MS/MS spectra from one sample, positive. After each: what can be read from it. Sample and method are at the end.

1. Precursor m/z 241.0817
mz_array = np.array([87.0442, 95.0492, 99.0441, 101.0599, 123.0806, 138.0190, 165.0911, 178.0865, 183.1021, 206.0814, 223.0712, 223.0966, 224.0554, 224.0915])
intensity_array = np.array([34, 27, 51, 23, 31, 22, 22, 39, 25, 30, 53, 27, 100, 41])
The ion is C10H13N2O5+. (p = 0.99). It comes off at 111 s.
Annotated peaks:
87.0442 C4H7O2+
95.0492 C6H7O+
99.0441 C5H7O2+
101.0599 C5H9O2+
123.0806 C8H11O+
138.0190 C6H4NO3+
223.0712 C10H11N2O4+ loss of H2O
224.0554 C10H10NO5+ loss of NH3

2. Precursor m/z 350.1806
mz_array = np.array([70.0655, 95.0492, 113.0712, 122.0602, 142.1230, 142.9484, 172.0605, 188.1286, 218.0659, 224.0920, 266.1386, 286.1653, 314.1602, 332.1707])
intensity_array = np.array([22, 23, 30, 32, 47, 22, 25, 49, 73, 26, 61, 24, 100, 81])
Ion C15H28NO8+, likely [M+H]+ of C15H27NO8; structure open. (p = 0.96). It comes off at 111 s.
Annotated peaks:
70.0655 C4H8N+
95.0492 C6H7O+
122.0602 C7H8NO+
142.1230 C8H16NO+
172.0605 C7H10NO4+
188.1286 C9H18NO3+
218.0659 C8H12NO6+
266.1386 C14H20NO4+ loss of CH8O4
286.1653 C14H24NO5+ loss of CH2O2 + H2O
314.1602 C15H24NO6+ loss of 2 H2O
332.1707 C15H26NO7+ loss of H2O

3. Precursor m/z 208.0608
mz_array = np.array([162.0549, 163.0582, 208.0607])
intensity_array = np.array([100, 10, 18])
Ion C10H10NO4+, likely [M+H]+ of C10H9NO4; structure open. (p = 0.94). It comes off at 111 s.
Annotated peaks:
162.0549 C9H8NO2+ loss of CH2O2
208.0607 C10H10NO4+ precursor

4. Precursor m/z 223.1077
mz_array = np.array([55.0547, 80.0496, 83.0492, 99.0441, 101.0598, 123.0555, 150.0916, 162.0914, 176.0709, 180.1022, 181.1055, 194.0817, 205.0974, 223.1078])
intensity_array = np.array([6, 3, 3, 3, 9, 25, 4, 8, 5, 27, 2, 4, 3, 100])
The ion is C11H15N2O3+. (p = 0.95). It comes off at 120 s.
Annotated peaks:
55.0547 C4H7+
80.0496 C5H6N+
83.0492 C5H7O+
99.0441 C5H7O2+
101.0598 C5H9O2+
123.0555 C6H7N2O+
150.0916 C9H12NO+ loss of C2H3NO2
162.0914 C10H12NO+ loss of CH3NO2
176.0709 C10H10NO2+ loss of CH5NO
180.1022 C10H14NO2+ loss of HNCO
194.0817 C10H12NO3+ loss of CH3N
205.0974 C11H13N2O2+ loss of H2O
223.1078 C11H15N2O3+ precursor

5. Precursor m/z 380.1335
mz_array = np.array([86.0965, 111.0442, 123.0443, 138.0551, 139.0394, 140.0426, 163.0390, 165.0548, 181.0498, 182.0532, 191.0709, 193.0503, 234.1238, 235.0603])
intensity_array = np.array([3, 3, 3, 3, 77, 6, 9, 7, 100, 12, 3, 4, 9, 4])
Ion C18H22NO8+, likely [M+NH4]+ of C18H18O8; structure open. (p = 0.98). It comes off at 127 s.
Annotated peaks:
139.0394 C7H7O3+
163.0390 C9H7O3+
165.0548 C9H9O3+
181.0498 C9H9O4+
193.0503 C10H9O4+
235.0603 C12H11O5+

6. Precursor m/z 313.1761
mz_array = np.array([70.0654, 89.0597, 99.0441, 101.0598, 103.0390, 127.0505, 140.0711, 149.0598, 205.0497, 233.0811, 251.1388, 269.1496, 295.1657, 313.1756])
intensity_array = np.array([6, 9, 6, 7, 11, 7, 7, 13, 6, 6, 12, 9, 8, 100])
Best ion formula, uncertain: C15H25N2O5+. This ion alone may not settle the call. (p = 0.86). It comes off at 128 s.
Annotated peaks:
70.0654 C4H8N+
89.0597 C4H9O2+
99.0441 C5H7O2+
101.0598 C5H9O2+
103.0390 C4H7O3+
127.0505 C5H7N2O2+
140.0711 C7H10NO2+
149.0598 C9H9O2+
251.1388 C13H19N2O3+ loss of C2H6O2
269.1496 C13H21N2O4+ loss of C2H4O
295.1657 C15H23N2O4+ loss of H2O
313.1756 C15H25N2O5+ precursor

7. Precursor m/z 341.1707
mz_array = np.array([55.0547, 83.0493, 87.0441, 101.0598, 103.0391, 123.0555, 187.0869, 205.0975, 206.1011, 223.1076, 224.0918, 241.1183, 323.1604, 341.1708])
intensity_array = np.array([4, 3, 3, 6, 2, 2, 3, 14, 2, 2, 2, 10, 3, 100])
Ion C16H25N2O6+, likely [M+H]+ of C16H24N2O6; structure open. (p = 0.74). It comes off at 133 s.
Annotated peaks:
55.0547 C4H7+
83.0493 C5H7O+
87.0441 C4H7O2+
101.0598 C5H9O2+
103.0391 C4H7O3+
123.0555 C6H7N2O+
187.0869 C11H11N2O+
205.0975 C11H13N2O2+
223.1076 C11H15N2O3+
224.0918 C11H14NO4+
241.1183 C11H17N2O4+
323.1604 C16H23N2O5+ loss of H2O
341.1708 C16H25N2O6+ precursor

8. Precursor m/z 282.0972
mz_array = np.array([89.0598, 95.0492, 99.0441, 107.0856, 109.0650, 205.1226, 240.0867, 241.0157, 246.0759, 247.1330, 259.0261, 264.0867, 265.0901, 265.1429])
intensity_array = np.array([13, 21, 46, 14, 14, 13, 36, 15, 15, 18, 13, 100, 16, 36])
Best ion formula, uncertain: C13H16NO6+. (p = 0.83). It comes off at 136 s.
Annotated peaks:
89.0598 C4H9O2+
95.0492 C6H7O+
99.0441 C5H7O2+
107.0856 C8H11+
109.0650 C7H9O+
240.0867 C11H14NO5+ loss of C2H2O
246.0759 C13H12NO4+ loss of 2 H2O
264.0867 C13H14NO5+ loss of H2O

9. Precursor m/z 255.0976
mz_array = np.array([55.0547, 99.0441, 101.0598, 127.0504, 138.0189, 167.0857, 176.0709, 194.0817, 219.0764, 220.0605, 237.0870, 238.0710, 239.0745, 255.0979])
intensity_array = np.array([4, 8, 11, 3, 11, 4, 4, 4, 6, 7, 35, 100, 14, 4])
The ion is C11H15N2O5+. (p = 1.00). It comes off at 137 s.
Annotated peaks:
55.0547 C4H7+
99.0441 C5H7O2+
101.0598 C5H9O2+
138.0189 C6H4NO3+
194.0817 C10H12NO3+ loss of CH3NO2
219.0764 C11H11N2O3+ loss of 2 H2O
220.0605 C11H10NO4+ loss of H2O + NH3
237.0870 C11H13N2O4+ loss of H2O
238.0710 C11H12NO5+ loss of NH3
255.0979 C11H15N2O5+ precursor

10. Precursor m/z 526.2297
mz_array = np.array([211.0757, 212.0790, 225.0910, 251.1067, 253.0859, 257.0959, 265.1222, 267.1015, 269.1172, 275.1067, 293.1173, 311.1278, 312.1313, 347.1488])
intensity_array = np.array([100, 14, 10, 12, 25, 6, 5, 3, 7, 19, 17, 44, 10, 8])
Ion C25H36NO11+, likely [M+NH4]+ of C25H32O11; structure open. Likely class: Diarylheptanoids. (p = 0.94). It comes off at 138 s.
Annotated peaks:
211.0757 C14H11O2+
225.0910 C15H13O2+
251.1067 C17H15O2+
253.0859 C16H13O3+
257.0959 C19H13O+
265.1222 C18H17O2+
269.1172 C17H17O3+
275.1067 C19H15O2+
347.1488 C19H23O6+

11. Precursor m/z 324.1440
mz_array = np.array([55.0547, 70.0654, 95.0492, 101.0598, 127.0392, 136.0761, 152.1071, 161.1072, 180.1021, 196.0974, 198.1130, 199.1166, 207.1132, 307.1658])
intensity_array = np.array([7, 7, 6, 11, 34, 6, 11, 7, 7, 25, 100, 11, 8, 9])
The ion is C16H22NO6+. (p = 0.93). It comes off at 138 s.
Annotated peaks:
55.0547 C4H7+
70.0654 C4H8N+
95.0492 C6H7O+
101.0598 C5H9O2+
127.0392 C6H7O3+
136.0761 C8H10NO+
152.1071 C9H14NO+
180.1021 C10H14NO2+
196.0974 C10H14NO3+
198.1130 C10H16NO3+

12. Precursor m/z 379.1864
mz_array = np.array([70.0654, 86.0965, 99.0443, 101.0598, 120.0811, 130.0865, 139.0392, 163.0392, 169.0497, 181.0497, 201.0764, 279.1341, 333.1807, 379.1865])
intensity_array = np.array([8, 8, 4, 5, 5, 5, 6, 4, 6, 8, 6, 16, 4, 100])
Best ion formula, uncertain: C19H27N2O6+. (p = 0.59). It comes off at 140 s.
Annotated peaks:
70.0654 C4H8N+
86.0965 C5H12N+
99.0443 C5H7O2+
101.0598 C5H9O2+
120.0811 C8H10N+
130.0865 C6H12NO2+
139.0392 C7H7O3+
163.0392 C9H7O3+
169.0497 C8H9O4+
181.0497 C9H9O4+
201.0764 C9H13O5+
279.1341 C14H19N2O4+
333.1807 C18H25N2O4+ loss of CH2O2
379.1865 C19H27N2O6+ precursor

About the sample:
Organism: Homo sapiens
Acquired on: Q Exactive
Study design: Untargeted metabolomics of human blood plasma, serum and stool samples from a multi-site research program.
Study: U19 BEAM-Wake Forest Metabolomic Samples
Tags: Serum, Plasma, Fecal
